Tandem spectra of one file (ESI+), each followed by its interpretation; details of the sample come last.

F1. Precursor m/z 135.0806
53.9391 = 345; 54.9983 = 332; 71.0294 = 3281; 80.0344 = 316; 91.0005 = 594; 91.0543 = 1484 C7H7+; 105.0698 = 1498 C8H9+; 107.0493 = 532 C7H7O+; 107.0856 = 9999 C8H11+; 108.0892 = 591; 109.0647 = 675 C7H9O+; 135.0805 = 465 precursor
Identity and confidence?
C9H11O+; most likely C9H10O as [M+H]+. No structure assigned. Class: Benzene and substituted derivatives. (p = 0.97). Retention time: 333 s.
Candidates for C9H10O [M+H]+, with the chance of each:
2,4-Dimethylbenzaldehyde, Cc1ccc(C=O)c(C)c1, p=11%
3,4-Dimethylbenzaldehyde, Cc1ccc(C=O)cc1C, p=9%
3,5-Dimethylbenzaldehyde, Cc1cc(C)cc(C=O)c1, p=5%
2,3-Dimethylbenzaldehyde, Cc1cccc(C=O)c1C, p=4%
something else, p=71%

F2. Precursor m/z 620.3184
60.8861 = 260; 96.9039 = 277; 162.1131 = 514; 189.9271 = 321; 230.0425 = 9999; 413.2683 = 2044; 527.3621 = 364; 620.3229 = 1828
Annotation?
Unassigned. Retention time: 334 s.

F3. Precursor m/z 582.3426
146.0602 = 9999 C9H8NO+; 147.0634 = 464; 162.0555 = 605 C9H8NO2+; 174.0551 = 4941 C10H8NO2+; 192.0656 = 7118 C10H10NO3+; 193.0694 = 379; 208.0604 = 246; 355.2623 = 502 C24H35O2+
What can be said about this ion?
C34H48NO7+; most likely C34H47NO7 as [M+H]+. No structure assigned. Class: Steroids and steroid derivatives. (p = 0.96). Retention time: 334 s.
Candidates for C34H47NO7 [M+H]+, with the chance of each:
CC(CCC(=O)O)C1CCC2C3C(O)CC4CC(OC(=O)CC5C(=O)Nc6ccccc65)CCC4(C)C3CC(O)C12C (in silico), p=17%
something else, p=83%

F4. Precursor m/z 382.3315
95.0856 = 779 C7H11+; 102.0914 = 2798 C5H12NO+; 104.1069 = 3159 C5H14NO+; 137.0569 = 659; 145.1021 = 748 C11H13+; 254.9825 = 812; 317.9037 = 694; 382.3330 = 9999 precursor
Best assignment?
Ion formula C23H44NO3+; adduct and structure open. (p = 0.99). Retention time: 337 s.

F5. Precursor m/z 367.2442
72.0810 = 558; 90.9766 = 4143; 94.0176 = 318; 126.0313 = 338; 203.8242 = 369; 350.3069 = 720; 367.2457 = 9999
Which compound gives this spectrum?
No confident match or formula. Retention time: 339 s.

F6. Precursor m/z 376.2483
69.0702 = 1583 C5H9+; 128.1069 = 926 C7H14NO+; 170.1181 = 288; 252.1230 = 9999 C13H18NO4+; 253.1257 = 356; 306.1716 = 207; 308.1856 = 2365 C17H26NO4+; 320.1836 = 624; 376.2485 = 327 precursor
Which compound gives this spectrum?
Ion formula C22H34NO4+; adduct and structure open. (p = 0.97). Retention time: 339 s.

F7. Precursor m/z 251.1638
57.0705 = 1505 C4H9+; 60.8880 = 370; 77.9486 = 438; 80.9479 = 2027; 81.0701 = 561 C6H9+; 86.9802 = 470; 95.1071 = 405; 177.0907 = 523 C11H13O2+; 179.1068 = 2307 C11H15O2+; 191.1066 = 9999 C12H15O2+; 233.1530 = 3996 C15H21O2+; 251.1640 = 5200 precursor
What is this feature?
C15H23O3+; most likely C15H22O3 as [M+H]+. No structure assigned. (p = 0.93). Retention time: 340 s.

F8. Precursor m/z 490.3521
81.0702 = 345; 93.0698 = 341; 95.0856 = 1573 C7H11+; 109.1012 = 1211 C8H13+; 119.0861 = 333; 121.1012 = 1664 C9H13+; 133.1011 = 432 C10H13+; 135.1170 = 462 C10H15+; 145.1024 = 371; 149.1328 = 1813 C11H17+; 157.1015 = 351; 159.1178 = 900 C12H15+; 173.1328 = 522 C13H17+; 177.1638 = 9999 C13H21+; 178.1672 = 407; 189.1641 = 1338 C14H21+; 197.1324 = 424 C15H17+; 203.1797 = 342; 219.1382 = 374; 243.1388 = 379; 455.3166 = 2032 C29H43O4+; 490.3589 = 370 precursor
Identity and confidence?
C29H48NO5+; most likely C29H44O5 as [M+NH4]+. No structure assigned. (p = 0.98). Retention time: 341 s.

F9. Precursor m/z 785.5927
81.0701 = 408 C6H9+; 95.0855 = 371; 109.1012 = 327; 121.1012 = 378; 135.1169 = 616 C10H15+; 147.1169 = 402 C11H15+; 149.1325 = 460 C11H17+; 161.1326 = 488 C12H17+; 163.1483 = 311; 175.1483 = 456 C13H19+; 189.1639 = 384; 195.1380 = 551 C12H19O2+; 215.1798 = 770 C16H23+; 221.1539 = 426 C14H21O2+; 229.1950 = 325; 243.2106 = 404 C18H27+; 247.1691 = 351; 275.2000 = 317; 321.2574 = 560 C24H33+; 339.2686 = 1274 C24H35O+; 357.2792 = 9999 C24H37O2+; 358.2823 = 1092
Identity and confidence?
Ion formula C48H81O8+; adduct and structure open. Class: Steroids and steroid derivatives. (p = 1.00). Retention time: 344 s.
Candidates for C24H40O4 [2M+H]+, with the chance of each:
Deoxycholic acid, CC(CCC(=O)O)C1CCC2C3CCC4CC(O)CCC4(C)C3CC(O)C12C, p=30%
ChenoDeoxyCholic acid, CC(CCC(=O)O)C1CCC2C3C(O)CC4CC(O)CCC4(C)C3CCC12C, p=13%
Hyodeoxycholic acid, CC(CCC(=O)O)C1CCC2C3CC(O)C4CC(O)CCC4(C)C3CCC12C, p=5%
CC(CCC(=O)O)C1CCC2C3CCC4CC(O)CCC4(C)C3C(O)CC12C, p=4%
1beta,3alpha-Dihydroxy-5beta-cholan-24-oic Acid, CC(CCC(=O)O)C1CCC2C3CCC4CC(O)CC(O)C4(C)C3CCC12C, p=3%
something else, p=45%

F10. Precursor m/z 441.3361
95.0857 = 4489 C7H11+; 107.0858 = 2359 C8H11+; 109.1014 = 2612 C8H13+; 119.0856 = 2812 C9H11+; 121.1013 = 3203 C9H13+; 133.1014 = 1711 C10H13+; 135.1170 = 1852 C10H15+; 145.1011 = 2138 C11H13+; 147.1170 = 2514 C11H15+; 159.1164 = 1793 C12H15+; 161.1329 = 2470 C12H17+; 173.1328 = 3806 C13H17+; 175.1483 = 2942 C13H19+; 177.1637 = 4172 C13H21+; 187.1482 = 6699 C14H19+; 189.1638 = 2325 C14H21+; 201.1634 = 2025 C15H21+; 203.1796 = 2088 C15H23+; 219.1382 = 2236 C14H19O2+; 233.1535 = 9999 C15H21O2+; 247.1692 = 2302 C16H23O2+; 423.3241 = 1844
Which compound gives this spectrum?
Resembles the [M+H-2H2O]+ spectrum of Obeticholic acid (CCC1C(O)C2C3CCC(C(C)CCC(=O)O)C3(C)CCC2C2(C)CCC(O)CC12, m/z 385.3101); the precursor differs by +C3H4O. That gives C29H45O3+. The link is tentative. Retention time: 345 s.

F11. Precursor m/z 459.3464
81.0699 = 729 C6H9+; 95.0856 = 1305 C7H11+; 107.0857 = 1247 C8H11+; 109.1011 = 853 C8H13+; 119.0856 = 9999 C9H11+; 121.1013 = 1321 C9H13+; 135.0806 = 1914 C9H11O+; 135.1168 = 810 C10H15+; 145.1015 = 934 C11H13+; 147.1170 = 918 C11H15+; 149.0959 = 838 C10H13O+; 161.1331 = 851 C12H17+; 173.1324 = 1066 C13H17+; 175.1479 = 1122 C13H19+; 177.1639 = 2054 C13H21+; 187.1481 = 2079 C14H19+; 189.1644 = 1049 C14H21+; 201.1637 = 1171 C15H21+; 203.1806 = 828 C15H23+; 233.1539 = 2178 C15H21O2+; 234.1556 = 805; 247.1700 = 740 C16H23O2+
Identity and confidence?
Ion formula C29H47O4+; adduct and structure open. (p = 1.00). Retention time: 345 s.

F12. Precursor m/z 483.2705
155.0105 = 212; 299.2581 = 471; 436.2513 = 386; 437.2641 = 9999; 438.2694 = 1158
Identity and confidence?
Not annotated. Retention time: 346 s.
